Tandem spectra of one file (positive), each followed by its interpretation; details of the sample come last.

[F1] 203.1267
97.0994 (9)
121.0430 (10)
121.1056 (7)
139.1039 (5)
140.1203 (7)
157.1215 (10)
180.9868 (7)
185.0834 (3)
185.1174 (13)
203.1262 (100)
C10H19O4+; most likely C10H18O4 as [M+H]+. No structure assigned. Retention 3.5 min.
Assigned peaks: 97.0994: C7H13+; 157.1215: C9H17O2+ (CH2O2 lost); 185.1174: C10H17O3+ (H2O lost); 203.1262: C10H19O4+ (precursor)
Ranked candidates for C10H18O4 [M+H]+: 34% Sebacic acid, O=C(O)CCCCCCCCC(=O)O; 66% none of these

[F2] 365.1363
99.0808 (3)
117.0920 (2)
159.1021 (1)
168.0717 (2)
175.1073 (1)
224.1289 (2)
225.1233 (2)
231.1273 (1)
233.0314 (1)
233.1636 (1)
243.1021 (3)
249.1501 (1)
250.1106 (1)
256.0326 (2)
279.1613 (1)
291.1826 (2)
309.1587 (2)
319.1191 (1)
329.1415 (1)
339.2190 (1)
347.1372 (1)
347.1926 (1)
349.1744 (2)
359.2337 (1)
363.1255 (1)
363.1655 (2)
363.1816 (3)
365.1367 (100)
Unassigned. Retention 3.7 min.

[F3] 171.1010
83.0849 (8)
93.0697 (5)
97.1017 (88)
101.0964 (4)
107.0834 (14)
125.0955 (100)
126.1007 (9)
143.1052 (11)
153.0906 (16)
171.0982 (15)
Composition C9H15O3+; not identified further. Retention 3.1 min.
Assigned peaks: 83.0849: C6H11+ (C3H4O3 lost); 93.0697: C7H9+ (C2H6O3 lost); 97.1017: C7H13+ (C2H2O3 lost); 101.0964: C6H13O+ (C3H2O2 lost); 125.0955: C8H13O+ (CH2O2 lost); 143.1052: C8H15O2+ (CO lost); 153.0906: C9H13O2+ (H2O lost)

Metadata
Source given for the study: environmental samples
Instrument: maXis
Setting: temperate forest facility
Treatment: cadaver decomposition
Material: soil swab near human cadaver
Method: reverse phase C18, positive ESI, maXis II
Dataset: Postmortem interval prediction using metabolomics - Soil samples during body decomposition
